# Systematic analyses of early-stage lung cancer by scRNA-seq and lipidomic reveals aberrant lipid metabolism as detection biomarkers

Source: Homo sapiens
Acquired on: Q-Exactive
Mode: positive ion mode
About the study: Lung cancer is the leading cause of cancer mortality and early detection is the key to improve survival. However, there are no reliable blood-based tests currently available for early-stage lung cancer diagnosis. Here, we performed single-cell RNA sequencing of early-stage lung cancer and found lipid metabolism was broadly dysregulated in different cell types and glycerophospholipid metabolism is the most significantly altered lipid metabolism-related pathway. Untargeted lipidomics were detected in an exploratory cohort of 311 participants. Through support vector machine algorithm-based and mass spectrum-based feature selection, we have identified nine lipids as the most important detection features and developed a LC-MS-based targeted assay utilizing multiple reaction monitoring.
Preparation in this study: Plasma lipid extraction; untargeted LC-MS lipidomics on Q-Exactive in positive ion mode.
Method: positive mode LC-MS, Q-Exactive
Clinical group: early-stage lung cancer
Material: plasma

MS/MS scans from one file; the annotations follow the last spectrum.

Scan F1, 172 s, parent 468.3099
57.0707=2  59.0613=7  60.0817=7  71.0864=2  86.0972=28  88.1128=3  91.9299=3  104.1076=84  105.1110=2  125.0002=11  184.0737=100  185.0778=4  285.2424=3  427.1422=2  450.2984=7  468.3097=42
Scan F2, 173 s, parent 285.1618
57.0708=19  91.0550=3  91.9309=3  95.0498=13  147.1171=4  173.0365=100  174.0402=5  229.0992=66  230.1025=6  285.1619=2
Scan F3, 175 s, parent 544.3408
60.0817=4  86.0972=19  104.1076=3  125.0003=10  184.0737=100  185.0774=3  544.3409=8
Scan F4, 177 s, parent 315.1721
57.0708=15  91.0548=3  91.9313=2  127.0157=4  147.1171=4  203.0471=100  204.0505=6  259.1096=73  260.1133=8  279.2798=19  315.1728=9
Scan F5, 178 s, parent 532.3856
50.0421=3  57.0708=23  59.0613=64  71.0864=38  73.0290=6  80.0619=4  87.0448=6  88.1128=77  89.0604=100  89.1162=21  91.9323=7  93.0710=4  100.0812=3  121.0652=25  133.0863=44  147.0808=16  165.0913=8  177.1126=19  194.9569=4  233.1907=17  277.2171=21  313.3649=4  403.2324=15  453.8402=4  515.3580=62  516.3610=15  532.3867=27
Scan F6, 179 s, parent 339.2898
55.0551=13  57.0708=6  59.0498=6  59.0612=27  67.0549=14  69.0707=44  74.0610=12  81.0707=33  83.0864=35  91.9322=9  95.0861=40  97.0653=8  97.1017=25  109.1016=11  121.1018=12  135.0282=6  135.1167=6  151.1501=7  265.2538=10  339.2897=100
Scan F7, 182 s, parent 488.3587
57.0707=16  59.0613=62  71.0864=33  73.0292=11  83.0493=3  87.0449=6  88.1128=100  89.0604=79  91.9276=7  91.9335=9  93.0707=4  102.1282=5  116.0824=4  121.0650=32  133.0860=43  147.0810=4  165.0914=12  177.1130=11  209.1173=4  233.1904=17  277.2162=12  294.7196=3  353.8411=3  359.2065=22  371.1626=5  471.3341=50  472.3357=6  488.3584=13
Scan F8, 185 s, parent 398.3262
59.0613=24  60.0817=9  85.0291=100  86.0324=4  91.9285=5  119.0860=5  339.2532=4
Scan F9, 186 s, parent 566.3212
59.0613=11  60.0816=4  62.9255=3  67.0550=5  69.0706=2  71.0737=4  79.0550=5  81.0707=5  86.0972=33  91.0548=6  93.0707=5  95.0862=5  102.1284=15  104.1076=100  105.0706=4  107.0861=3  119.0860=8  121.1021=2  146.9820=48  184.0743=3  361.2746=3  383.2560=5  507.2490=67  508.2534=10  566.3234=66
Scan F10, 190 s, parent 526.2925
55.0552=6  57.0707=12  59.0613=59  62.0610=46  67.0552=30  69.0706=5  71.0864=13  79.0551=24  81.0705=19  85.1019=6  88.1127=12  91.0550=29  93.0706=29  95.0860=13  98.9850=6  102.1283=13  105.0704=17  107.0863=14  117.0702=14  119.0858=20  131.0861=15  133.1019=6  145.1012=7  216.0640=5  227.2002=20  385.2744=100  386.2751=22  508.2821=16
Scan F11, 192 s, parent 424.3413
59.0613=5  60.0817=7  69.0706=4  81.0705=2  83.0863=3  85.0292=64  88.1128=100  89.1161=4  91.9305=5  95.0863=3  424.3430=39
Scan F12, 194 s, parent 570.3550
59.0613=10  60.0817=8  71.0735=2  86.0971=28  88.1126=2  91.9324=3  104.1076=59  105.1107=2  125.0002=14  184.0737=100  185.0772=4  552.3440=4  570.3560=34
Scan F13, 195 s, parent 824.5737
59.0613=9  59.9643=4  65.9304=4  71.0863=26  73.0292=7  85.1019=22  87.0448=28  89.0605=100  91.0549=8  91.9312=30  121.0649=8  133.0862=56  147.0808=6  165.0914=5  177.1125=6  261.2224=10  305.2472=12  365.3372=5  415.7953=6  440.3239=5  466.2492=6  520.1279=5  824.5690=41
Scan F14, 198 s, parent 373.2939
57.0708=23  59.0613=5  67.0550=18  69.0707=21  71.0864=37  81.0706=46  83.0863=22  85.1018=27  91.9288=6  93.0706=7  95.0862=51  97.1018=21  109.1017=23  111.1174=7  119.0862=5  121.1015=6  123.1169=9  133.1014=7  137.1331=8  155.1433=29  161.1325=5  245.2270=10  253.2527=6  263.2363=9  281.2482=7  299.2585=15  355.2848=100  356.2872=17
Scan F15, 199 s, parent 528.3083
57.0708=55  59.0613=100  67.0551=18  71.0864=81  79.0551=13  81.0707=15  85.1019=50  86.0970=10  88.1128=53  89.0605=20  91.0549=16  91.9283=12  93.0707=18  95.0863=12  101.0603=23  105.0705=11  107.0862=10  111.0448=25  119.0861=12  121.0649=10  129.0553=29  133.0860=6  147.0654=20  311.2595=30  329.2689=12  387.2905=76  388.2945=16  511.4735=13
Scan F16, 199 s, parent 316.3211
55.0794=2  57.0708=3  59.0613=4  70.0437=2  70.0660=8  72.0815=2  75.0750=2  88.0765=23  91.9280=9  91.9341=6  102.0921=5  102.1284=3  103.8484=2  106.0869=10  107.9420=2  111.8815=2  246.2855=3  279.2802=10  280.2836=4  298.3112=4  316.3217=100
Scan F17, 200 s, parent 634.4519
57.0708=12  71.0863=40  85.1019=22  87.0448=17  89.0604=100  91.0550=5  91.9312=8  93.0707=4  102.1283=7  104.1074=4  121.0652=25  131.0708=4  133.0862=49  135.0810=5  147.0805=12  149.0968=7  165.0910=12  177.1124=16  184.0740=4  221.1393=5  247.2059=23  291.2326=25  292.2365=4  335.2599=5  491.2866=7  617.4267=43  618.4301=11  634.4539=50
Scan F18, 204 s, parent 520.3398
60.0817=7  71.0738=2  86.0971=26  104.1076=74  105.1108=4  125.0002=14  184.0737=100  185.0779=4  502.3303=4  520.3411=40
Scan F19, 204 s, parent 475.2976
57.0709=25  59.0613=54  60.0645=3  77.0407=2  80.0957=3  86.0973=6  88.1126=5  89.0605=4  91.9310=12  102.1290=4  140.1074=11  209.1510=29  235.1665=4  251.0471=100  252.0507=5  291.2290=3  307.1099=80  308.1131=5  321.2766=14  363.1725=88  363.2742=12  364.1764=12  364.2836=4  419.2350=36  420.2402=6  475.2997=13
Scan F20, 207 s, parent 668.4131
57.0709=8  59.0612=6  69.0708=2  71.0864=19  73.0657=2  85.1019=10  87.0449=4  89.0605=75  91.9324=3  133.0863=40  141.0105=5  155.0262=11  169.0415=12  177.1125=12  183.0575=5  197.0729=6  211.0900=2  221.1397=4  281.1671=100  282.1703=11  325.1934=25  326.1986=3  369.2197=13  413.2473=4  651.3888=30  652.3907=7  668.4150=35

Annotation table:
F1 (468.3099): Level 3: LPC 14:0 | C22H46NO7P | [M+H]+.
Annotated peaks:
- 468.3097 = precursor
- 450.2984 = C22H45NO6P+ loss of H2O
- 125.0002 = C2H6O4P+
- 104.1076 = C5H14NO+
- 86.0972 = C5H12N+
- 60.0817 = C3H10N+
F2 (285.1618): Likely formula C15H25O3P ([M+H]+, ion C15H26O3P+).
Structure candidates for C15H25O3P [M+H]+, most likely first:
- (2,4-ditert-butylphenoxy)-methylphosphinic acid, CC(C)(C)c1ccc(OP(C)(=O)O)c(C(C)(C)C)c1 (0.32)
- (2,4-ditert-butylphenyl) methyl hydrogen phosphite, COP(O)Oc1ccc(C(C)(C)C)cc1C(C)(C)C (0.18)
- not listed (0.50)
Annotated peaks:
- 285.1619 = precursor
- 229.0992 = C11H18O3P+ loss of C4H8
- 173.0365 = C7H10O3P+
- 57.0708 = C4H9+
F3 (544.3408): Lipid: LPC 20:4 (C28H50NO7P, [M+H]+).
Annotated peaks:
- 544.3409 = precursor
- 125.0003 = C2H6O4P+
- 86.0972 = C5H12N+
- 60.0817 = C3H10N+
F4 (315.1721): Likely formula C16H27O4P ([M+H]+, ion C16H28O4P+).
Structure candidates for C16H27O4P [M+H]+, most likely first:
- COP(=O)(OC)Oc1ccc(C(C)(C)C)cc1C(C)(C)C (in silico) (0.19)
- not listed (0.81)
Annotated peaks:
- 315.1728 = precursor
- 259.1096 = C12H20O4P+ loss of C4H8
- 203.0471 = C8H12O4P+
- 147.1171 = C11H15+
- 127.0157 = C2H8O4P+
- 57.0708 = C4H9+
F5 (532.3856): The ion is C28H54NO8+. Likely class: Benzene and substituted derivatives.
Annotated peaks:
- 532.3867 = precursor
- 515.3580 = C28H51O8+ loss of NH3
- 403.2324 = C20H35O8+
- 277.2171 = C18H29O2+
- 233.1907 = C16H25O+
- 165.0913 = C10H13O2+
- 147.0808 = C10H11O+
- 121.0652 = C8H9O+
- 87.0448 = C4H7O2+
- 73.0290 = C3H5O2+
- 71.0864 = C5H11+
- 57.0708 = C4H9+
F6 (339.2898): The ion is C21H39O3+. Likely class: Glycerolipids.
Annotated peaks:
- 339.2897 = precursor
- 265.2538 = C18H33O+ loss of C3H6O2
- 151.1501 = C11H19+
- 135.1167 = C10H15+
- 121.1018 = C9H13+
- 109.1016 = C8H13+
- 97.1017 = C7H13+
- 97.0653 = C6H9O+
- 95.0861 = C7H11+
- 83.0864 = C6H11+
- 81.0707 = C6H9+
- 69.0707 = C5H9+
- 67.0549 = C5H7+
- 59.0498 = C3H7O+
- 57.0708 = C4H9+
- 55.0551 = C4H7+
F7 (488.3587): The ion is C26H50NO7+. Likely class: Benzene and substituted derivatives.
Annotated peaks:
- 488.3584 = precursor
- 471.3341 = C26H47O7+ loss of NH3
- 359.2065 = C18H31O7+
- 233.1904 = C16H25O+
- 209.1173 = C12H17O3+
- 165.0914 = C10H13O2+
- 147.0810 = C10H11O+
- 121.0650 = C8H9O+
- 93.0707 = C7H9+
- 87.0449 = C4H7O2+
- 73.0292 = C3H5O2+
- 71.0864 = C5H11+
- 57.0707 = C4H9+
F8 (398.3262): acylcarnitine; CAR 16:1; C23H43NO4; [M+H]+.
Annotated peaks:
- 119.0860 = C9H11+
- 85.0291 = C4H5O2+
- 60.0817 = C3H10N+
F9 (566.3212): The ion is C28H50NNaO7P+. Likely class: Glycerophospholipids.
Annotated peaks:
- 566.3234 = precursor
- 507.2490 = C25H41NaO7P+ loss of C3H9N
- 146.9820 = C2H5NaO4P+
- 119.0860 = C9H11+
- 104.1076 = C5H14NO+
- 102.1284 = C6H16N+
- 95.0862 = C7H11+
- 93.0707 = C7H9+
- 91.0548 = C7H7+
- 86.0972 = C5H12N+
- 81.0707 = C6H9+
- 79.0550 = C6H7+
- 67.0550 = C5H7+
F10 (526.2925): [M+H]+ of LPE 22:6, C27H44NO7P (rule-based lipid annotation).
Annotated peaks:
- 508.2821 = C27H43NO6P+ loss of H2O
- 227.2002 = C14H27O2+
- 216.0640 = C5H15NO6P+
- 145.1012 = C11H13+
- 133.1019 = C10H13+
- 131.0861 = C10H11+
- 119.0858 = C9H11+
- 117.0702 = C9H9+
- 107.0863 = C8H11+
- 105.0704 = C8H9+
- 102.1283 = C6H16N+
- 98.9850 = H4O4P+
- 95.0860 = C7H11+
- 93.0706 = C7H9+
- 91.0550 = C7H7+
- 88.1127 = C5H14N+
- 85.1019 = C6H13+
- 81.0705 = C6H9+
- 79.0551 = C6H7+
- 71.0864 = C5H11+
- 69.0706 = C5H9+
- 67.0552 = C5H7+
- 62.0610 = C2H8NO+
- 57.0707 = C4H9+
- 55.0552 = C4H7+
F11 (424.3413): The ion is C25H46NO4+.
Annotated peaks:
- 424.3430 = precursor
- 88.1128 = C5H14N+
- 85.0292 = C4H5O2+
- 60.0817 = C3H10N+
F12 (570.3550): Lipid: LPC 22:5 (C30H52NO7P, [M+H]+).
Annotated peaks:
- 570.3560 = precursor
- 552.3440 = C30H51NO6P+ loss of H2O
- 125.0002 = C2H6O4P+
- 104.1076 = C5H14NO+
- 86.0971 = C5H12N+
- 60.0817 = C3H10N+
F13 (824.5737): Likely formula C42H78O14 ([M+NH4]+, ion C42H82NO14+).
Structure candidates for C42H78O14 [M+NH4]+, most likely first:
- CCCCCCCCCCc1ccc(OCCOCCOCCOCCOCCOCCOCCOCCOCCOCCOCCOCCOCCO)cc1 (in silico) (0.13)
- not listed (0.87)
Annotated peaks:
- 824.5690 = precursor
- 440.3239 = C21H46NO8+
- 305.2472 = C20H33O2+
- 261.2224 = C18H29O+
- 177.1125 = C8H17O4+
- 165.0914 = C10H13O2+
- 147.0808 = C10H11O+
- 133.0862 = C6H13O3+
- 121.0649 = C8H9O+
- 91.0549 = C7H7+
- 89.0605 = C4H9O2+
- 87.0448 = C4H7O2+
- 85.1019 = C6H13+
- 73.0292 = C3H5O2+
- 71.0863 = C5H11+
F14 (373.2939): [M+H]+ of MG 18:1;O, C21H40O5.
Annotated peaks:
- 355.2848 = C21H39O4+ loss of H2O
- 299.2585 = C18H35O3+ loss of C3H6O2
- 281.2482 = C18H33O2+ loss of C3H8O3
- 263.2363 = C18H31O+
- 253.2527 = C17H33O+
- 245.2270 = C18H29+
- 161.1325 = C12H17+
- 155.1433 = C10H19O+
- 137.1331 = C10H17+
- 133.1014 = C10H13+
- 123.1169 = C9H15+
- 121.1015 = C9H13+
- 119.0862 = C9H11+
- 111.1174 = C8H15+
- 109.1017 = C8H13+
- 97.1018 = C7H13+
- 95.0862 = C7H11+
- 93.0706 = C7H9+
- 85.1018 = C6H13+
- 83.0863 = C6H11+
- 81.0706 = C6H9+
- 71.0864 = C5H11+
- 69.0707 = C5H9+
- 67.0550 = C5H7+
- 57.0708 = C4H9+
F15 (528.3083): lysophosphatidylethanolamine; LPE 22:5; C27H46NO7P; [M+H]+.
Annotated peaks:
- 387.2905 = C25H39O3+
- 329.2689 = C19H37O4+
- 311.2595 = C19H35O3+
- 147.0654 = C6H11O4+
- 129.0553 = C6H9O3+
- 121.0649 = C8H9O+
- 119.0861 = C9H11+
- 111.0448 = C6H7O2+
- 107.0862 = C8H11+
- 105.0705 = C8H9+
- 101.0603 = C5H9O2+
- 95.0863 = C7H11+
- 93.0707 = C7H9+
- 91.0549 = C7H7+
- 88.1128 = C5H14N+
- 85.1019 = C6H13+
- 81.0707 = C6H9+
- 79.0551 = C6H7+
- 71.0864 = C5H11+
- 67.0551 = C5H7+
- 57.0708 = C4H9+
F16 (316.3211): The ion is C19H42NO2+.
Annotated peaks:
- 316.3217 = precursor
- 298.3112 = C19H40NO+ loss of H2O
- 57.0708 = C4H9+
F17 (634.4519): The ion is C33H64NO10+.
Annotated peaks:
- 634.4539 = precursor
- 617.4267 = C33H61O10+ loss of NH3
- 491.2866 = C24H43O10+
- 335.2599 = C21H35O3+
- 291.2326 = C19H31O2+
- 247.2059 = C17H27O+
- 221.1393 = C10H21O5+
- 177.1124 = C8H17O4+
- 165.0910 = C10H13O2+
- 149.0968 = C10H13O+
- 147.0805 = C10H11O+
- 135.0810 = C9H11O+
- 133.0862 = C6H13O3+
- 121.0652 = C8H9O+
- 93.0707 = C7H9+
- 91.0550 = C7H7+
- 89.0604 = C4H9O2+
- 87.0448 = C4H7O2+
- 85.1019 = C6H13+
- 71.0863 = C5H11+
- 57.0708 = C4H9+
F18 (520.3398): Fragments are those of a lysophosphatidylcholine. Mass fits LPC 18:2, C26H50NO7P, as [M+H]+.
Annotated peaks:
- 520.3411 = precursor
- 502.3303 = C26H49NO6P+ loss of H2O
- 125.0002 = C2H6O4P+
- 104.1076 = C5H14NO+
- 86.0971 = C5H12N+
- 60.0817 = C3H10N+
F19 (475.2976): Likely formula C28H43O4P ([M+H]+, ion C28H44O4P+).
Structure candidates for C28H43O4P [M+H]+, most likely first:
- bis(2,4-ditert-butylphenyl) hydrogen phosphate, CC(C)(C)c1ccc(OP(=O)(O)Oc2ccc(C(C)(C)C)cc2C(C)(C)C)c(C(C)(C)C)c1 (0.49)
- bis(3,5-ditert-butylphenyl) hydrogen phosphate, CC(C)(C)c1cc(OP(=O)(O)Oc2cc(C(C)(C)C)cc(C(C)(C)C)c2)cc(C(C)(C)C)c1 (0.04)
- CC(C)(C)CC(C)(C)c1ccc(OP(=O)(O)Oc2ccc(C(C)(C)CC(C)(C)C)cc2)cc1 (0.04)
- bis(2,6-ditert-butylphenyl) hydrogen phosphate, CC(C)(C)c1cccc(C(C)(C)C)c1OP(=O)(O)Oc1c(C(C)(C)C)cccc1C(C)(C)C (0.03)
- not listed (0.40)
Annotated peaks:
- 475.2997 = precursor
- 419.2350 = C24H36O4P+ loss of C4H8
- 363.1725 = C20H28O4P+
- 307.1099 = C16H20O4P+
- 251.0471 = C12H12O4P+
- 57.0709 = C4H9+
F20 (668.4131): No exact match. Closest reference: Nonoxynol-9, CCCCCCCCCc1ccc(OCCOCCOCCOCCOCCOCCOCCOCCOCCO)cc1 ([M+NH4]+ 634.4525), shifted by +33.9610 (+Cl -H). Ion C33H63ClNO10+, neutral C33H59ClO10. The formula is firmer than the structure.
Annotated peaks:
- 668.4150 = precursor
- 651.3888 = C33H60ClO10+ loss of NH3
- 325.1934 = C19H30ClO2+
- 281.1671 = C17H26ClO+
- 221.1397 = C10H21O5+
- 197.0729 = C11H14ClO+
- 183.0575 = C10H12ClO+
- 177.1125 = C8H17O4+
- 169.0415 = C9H10ClO+
- 155.0262 = C8H8ClO+
- 133.0863 = C6H13O3+
- 89.0605 = C4H9O2+
- 87.0449 = C4H7O2+
- 85.1019 = C6H13+
- 71.0864 = C5H11+
- 57.0709 = C4H9+
